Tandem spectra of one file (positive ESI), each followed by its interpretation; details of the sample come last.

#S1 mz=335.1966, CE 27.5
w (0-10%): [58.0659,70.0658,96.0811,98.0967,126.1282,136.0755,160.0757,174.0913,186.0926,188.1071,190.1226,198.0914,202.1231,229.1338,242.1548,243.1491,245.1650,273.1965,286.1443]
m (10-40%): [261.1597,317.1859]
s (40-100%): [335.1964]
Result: C18H27N2O4+; most likely C18H26N2O4 as [M+H]+. No structure assigned. (p = 0.98).
Annotated peaks: m/z 335.1964 C18H27N2O4+ (precursor) | m/z 317.1859 C18H25N2O3+ | m/z 286.1443 C17H20NO3+ | m/z 273.1965 C17H25N2O+ | m/z 261.1597 C15H21N2O2+ | m/z 243.1491 C15H19N2O+ | m/z 242.1548 C16H20NO+ | m/z 229.1338 C14H17N2O+ | m/z 190.1226 C12H16NO+ | m/z 188.1071 C12H14NO+ | m/z 186.0926 C12H12NO+ | m/z 174.0913 C11H12NO+ | m/z 160.0757 C10H10NO+ | m/z 136.0755 C8H10NO+ | m/z 126.1282 C8H16N+ | m/z 98.0967 C6H12N+ | m/z 96.0811 C6H10N+ | m/z 70.0658 C4H8N+

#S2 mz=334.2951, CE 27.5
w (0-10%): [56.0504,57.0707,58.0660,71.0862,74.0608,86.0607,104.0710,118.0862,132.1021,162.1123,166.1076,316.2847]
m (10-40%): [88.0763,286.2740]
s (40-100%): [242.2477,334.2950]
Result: Ion formula C18H40NO4+; adduct and structure open. Likely class: Organonitrogen compounds. (p = 0.99).
Annotated peaks: m/z 334.2950 C18H40NO4+ (precursor) | m/z 316.2847 C18H38NO3+ | m/z 286.2740 C17H36NO2+ | m/z 242.2477 C15H32NO+ | m/z 166.1076 C6H16NO4+ | m/z 162.1123 C7H16NO3+ | m/z 132.1021 C6H14NO2+ | m/z 104.0710 C4H10NO2+ | m/z 88.0763 C4H10NO+ | m/z 86.0607 C4H8NO+ | m/z 74.0608 C3H8NO+ | m/z 58.0660 C3H8N+ | m/z 57.0707 C4H9+ | m/z 56.0504 C3H6N+

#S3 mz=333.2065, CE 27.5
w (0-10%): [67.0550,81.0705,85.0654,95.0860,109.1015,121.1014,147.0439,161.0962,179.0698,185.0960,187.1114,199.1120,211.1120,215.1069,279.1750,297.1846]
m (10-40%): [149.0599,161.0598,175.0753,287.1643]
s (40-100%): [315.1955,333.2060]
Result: Ion formula C20H29O4+; adduct and structure open. Likely class: Prenol lipids. (p = 1.00).
Annotated peaks: m/z 333.2060 C20H29O4+ (precursor) | m/z 315.1955 C20H27O3+ | m/z 297.1846 C20H25O2+ | m/z 287.1643 C18H23O3+ | m/z 175.0753 C11H11O2+ | m/z 161.0598 C10H9O2+ | m/z 149.0599 C9H9O2+ | m/z 147.0439 C9H7O2+ | m/z 121.1014 C9H13+ | m/z 95.0860 C7H11+

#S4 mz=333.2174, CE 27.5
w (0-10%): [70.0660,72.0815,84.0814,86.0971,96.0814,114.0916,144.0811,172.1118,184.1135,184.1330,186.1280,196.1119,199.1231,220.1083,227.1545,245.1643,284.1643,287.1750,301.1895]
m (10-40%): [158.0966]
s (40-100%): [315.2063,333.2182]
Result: C19H29N2O3+; most likely C19H28N2O3 as [M+H]+. No structure assigned. (p = 0.97).
Annotated peaks: m/z 333.2182 C19H29N2O3+ (precursor) | m/z 315.2063 C19H27N2O2+ | m/z 287.1750 C17H23N2O2+ | m/z 284.1643 C18H22NO2+ | m/z 245.1643 C15H21N2O+ | m/z 227.1545 C15H19N2+ | m/z 199.1231 C13H15N2+ | m/z 186.1280 C13H16N+ | m/z 184.1330 C10H18NO2+ | m/z 172.1118 C12H14N+ | m/z 158.0966 C11H12N+ | m/z 144.0811 C10H10N+ | m/z 114.0916 C6H12NO+ | m/z 96.0814 C6H10N+ | m/z 86.0971 C5H12N+ | m/z 84.0814 C5H10N+ | m/z 72.0815 C4H10N+ | m/z 70.0660 C4H8N+

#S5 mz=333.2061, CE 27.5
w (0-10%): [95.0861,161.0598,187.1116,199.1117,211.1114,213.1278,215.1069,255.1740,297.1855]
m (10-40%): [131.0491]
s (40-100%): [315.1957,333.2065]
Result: Ion formula C20H29O4+; adduct and structure open. (p = 1.00).
Annotated peaks: m/z 333.2065 C20H29O4+ (precursor) | m/z 315.1957 C20H27O3+ | m/z 187.1116 C13H15O+ | m/z 161.0598 C10H9O2+ | m/z 131.0491 C9H7O+ | m/z 95.0861 C7H11+

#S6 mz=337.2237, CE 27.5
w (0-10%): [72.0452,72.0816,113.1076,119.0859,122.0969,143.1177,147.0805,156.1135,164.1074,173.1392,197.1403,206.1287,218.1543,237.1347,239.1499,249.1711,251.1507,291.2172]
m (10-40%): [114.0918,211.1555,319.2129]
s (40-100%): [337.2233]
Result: C17H29N4O3+; most likely C17H28N4O3 as [M+H]+. No structure assigned. (p = 0.83).
Annotated peaks: m/z 337.2233 C17H29N4O3+ (precursor) | m/z 319.2129 C17H27N4O2+ | m/z 251.1507 C12H19N4O2+ | m/z 249.1711 C13H21N4O+ | m/z 239.1499 C11H19N4O2+ | m/z 237.1347 C11H17N4O2+ | m/z 218.1543 C14H20NO+ | m/z 211.1555 C10H19N4O+ | m/z 206.1287 C11H16N3O+ | m/z 197.1403 C9H17N4O+ | m/z 173.1392 C7H17N4O+ | m/z 164.1074 C10H14NO+ | m/z 156.1135 C7H14N3O+ | m/z 147.0805 C10H11O+ | m/z 143.1177 C7H15N2O+ | m/z 122.0969 C8H12N+ | m/z 119.0859 C9H11+ | m/z 114.0918 C6H12NO+ | m/z 113.1076 C6H13N2+ | m/z 72.0816 C4H10N+ | m/z 72.0452 C3H6NO+

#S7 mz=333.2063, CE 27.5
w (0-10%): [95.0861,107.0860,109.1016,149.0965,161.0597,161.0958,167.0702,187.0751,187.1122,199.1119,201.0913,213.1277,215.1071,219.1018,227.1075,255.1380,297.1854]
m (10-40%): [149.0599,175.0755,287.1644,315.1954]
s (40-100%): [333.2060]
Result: Ion formula C20H29O4+; adduct and structure open. (p = 1.00).
Annotated peaks: m/z 333.2060 C20H29O4+ (precursor) | m/z 315.1954 C20H27O3+ | m/z 297.1854 C20H25O2+ | m/z 287.1644 C18H23O3+ | m/z 255.1380 C17H19O2+ | m/z 219.1018 C13H15O3+ | m/z 215.1071 C14H15O2+ | m/z 213.1277 C15H17O+ | m/z 201.0913 C13H13O2+ | m/z 199.1119 C14H15O+ | m/z 187.1122 C13H15O+ | m/z 187.0751 C12H11O2+ | m/z 175.0755 C11H11O2+ | m/z 167.0702 C9H11O3+ | m/z 161.0958 C11H13O+ | m/z 161.0597 C10H9O2+ | m/z 149.0965 C10H13O+ | m/z 149.0599 C9H9O2+ | m/z 109.1016 C8H13+ | m/z 107.0860 C8H11+ | m/z 95.0861 C7H11+

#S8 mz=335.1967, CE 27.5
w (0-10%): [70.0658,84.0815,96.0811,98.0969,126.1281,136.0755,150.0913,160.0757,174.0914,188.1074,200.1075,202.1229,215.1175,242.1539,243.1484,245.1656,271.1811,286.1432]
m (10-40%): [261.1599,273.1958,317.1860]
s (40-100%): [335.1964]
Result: C18H27N2O4+; most likely C18H26N2O4 as [M+H]+. No structure assigned. (p = 0.98).
Annotated peaks: m/z 335.1964 C18H27N2O4+ (precursor) | m/z 317.1860 C18H25N2O3+ | m/z 273.1958 C17H25N2O+ | m/z 271.1811 C17H23N2O+ | m/z 261.1599 C15H21N2O2+ | m/z 245.1656 C15H21N2O+ | m/z 242.1539 C16H20NO+ | m/z 215.1175 C13H15N2O+ | m/z 202.1229 C13H16NO+ | m/z 200.1075 C13H14NO+ | m/z 188.1074 C12H14NO+ | m/z 174.0914 C11H12NO+ | m/z 160.0757 C10H10NO+ | m/z 150.0913 C9H12NO+ | m/z 136.0755 C8H10NO+ | m/z 126.1281 C8H16N+ | m/z 98.0969 C6H12N+ | m/z 96.0811 C6H10N+ | m/z 84.0815 C5H10N+ | m/z 70.0658 C4H8N+

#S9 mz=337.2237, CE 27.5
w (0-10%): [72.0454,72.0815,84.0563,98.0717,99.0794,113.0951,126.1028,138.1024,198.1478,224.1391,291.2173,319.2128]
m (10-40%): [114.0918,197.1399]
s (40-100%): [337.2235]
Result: C17H29N4O3+; most likely C17H28N4O3 as [M+H]+. No structure assigned. (p = 0.75).
Annotated peaks: m/z 337.2235 C17H29N4O3+ (precursor) | m/z 197.1399 C9H17N4O+ | m/z 114.0918 C6H12NO+ | m/z 84.0563 C3H6N3+ | m/z 72.0815 C4H10N+

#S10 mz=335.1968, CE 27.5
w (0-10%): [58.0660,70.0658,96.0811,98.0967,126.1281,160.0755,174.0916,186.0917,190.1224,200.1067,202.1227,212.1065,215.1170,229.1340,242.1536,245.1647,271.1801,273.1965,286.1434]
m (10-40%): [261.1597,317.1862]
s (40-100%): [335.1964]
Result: C18H27N2O4+; most likely C18H26N2O4 as [M+H]+. No structure assigned. (p = 0.98).
Annotated peaks: m/z 335.1964 C18H27N2O4+ (precursor) | m/z 317.1862 C18H25N2O3+ | m/z 286.1434 C17H20NO3+ | m/z 273.1965 C17H25N2O+ | m/z 271.1801 C17H23N2O+ | m/z 261.1597 C15H21N2O2+ | m/z 245.1647 C15H21N2O+ | m/z 242.1536 C16H20NO+ | m/z 229.1340 C14H17N2O+ | m/z 202.1227 C13H16NO+ | m/z 200.1067 C13H14NO+ | m/z 190.1224 C12H16NO+ | m/z 186.0917 C12H12NO+ | m/z 174.0916 C11H12NO+ | m/z 160.0755 C10H10NO+ | m/z 126.1281 C8H16N+ | m/z 98.0967 C6H12N+ | m/z 96.0811 C6H10N+ | m/z 70.0658 C4H8N+

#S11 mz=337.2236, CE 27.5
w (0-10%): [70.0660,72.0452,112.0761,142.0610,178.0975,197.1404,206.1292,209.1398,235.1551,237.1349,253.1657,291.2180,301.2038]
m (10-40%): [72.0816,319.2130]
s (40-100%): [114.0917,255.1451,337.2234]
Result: Best ion formula, uncertain: C17H29N4O3+. (p = 0.79).
Annotated peaks: m/z 337.2234 C17H29N4O3+ (precursor) | m/z 319.2130 C17H27N4O2+ | m/z 255.1451 C11H19N4O3+ | m/z 253.1657 C12H21N4O2+ | m/z 237.1349 C11H17N4O2+ | m/z 235.1551 C12H19N4O+ | m/z 209.1398 C10H17N4O+ | m/z 206.1292 C11H16N3O+ | m/z 197.1404 C9H17N4O+ | m/z 178.0975 C9H12N3O+ | m/z 142.0610 C5H8N3O2+ | m/z 114.0917 C6H12NO+ | m/z 72.0816 C4H10N+ | m/z 72.0452 C3H6NO+ | m/z 70.0660 C4H8N+

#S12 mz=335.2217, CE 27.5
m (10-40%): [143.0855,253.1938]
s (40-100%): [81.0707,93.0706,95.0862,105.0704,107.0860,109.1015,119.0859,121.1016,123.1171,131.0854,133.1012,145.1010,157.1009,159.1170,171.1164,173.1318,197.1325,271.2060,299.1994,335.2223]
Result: C20H31O4+; most likely C20H30O4 as [M+H]+. No structure assigned. Likely class: Prenol lipids. (p = 0.94).
Annotated peaks: m/z 335.2223 C20H31O4+ (precursor) | m/z 271.2060 C19H27O+ | m/z 171.1164 C13H15+ | m/z 159.1170 C12H15+ | m/z 157.1009 C12H13+ | m/z 145.1010 C11H13+ | m/z 143.0855 C11H11+ | m/z 133.1012 C10H13+ | m/z 131.0854 C10H11+ | m/z 123.1171 C9H15+ | m/z 121.1016 C9H13+ | m/z 119.0859 C9H11+ | m/z 109.1015 C8H13+ | m/z 107.0860 C8H11+ | m/z 105.0704 C8H9+ | m/z 95.0862 C7H11+ | m/z 93.0706 C7H9+ | m/z 81.0707 C6H9+

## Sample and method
Species named by the depositors: Selaginella moellendorffii
MS platform: Q Exactive
Dataset: Reference metabolome of Selaginella moellendorffii, several tissues, redundant spectra removed
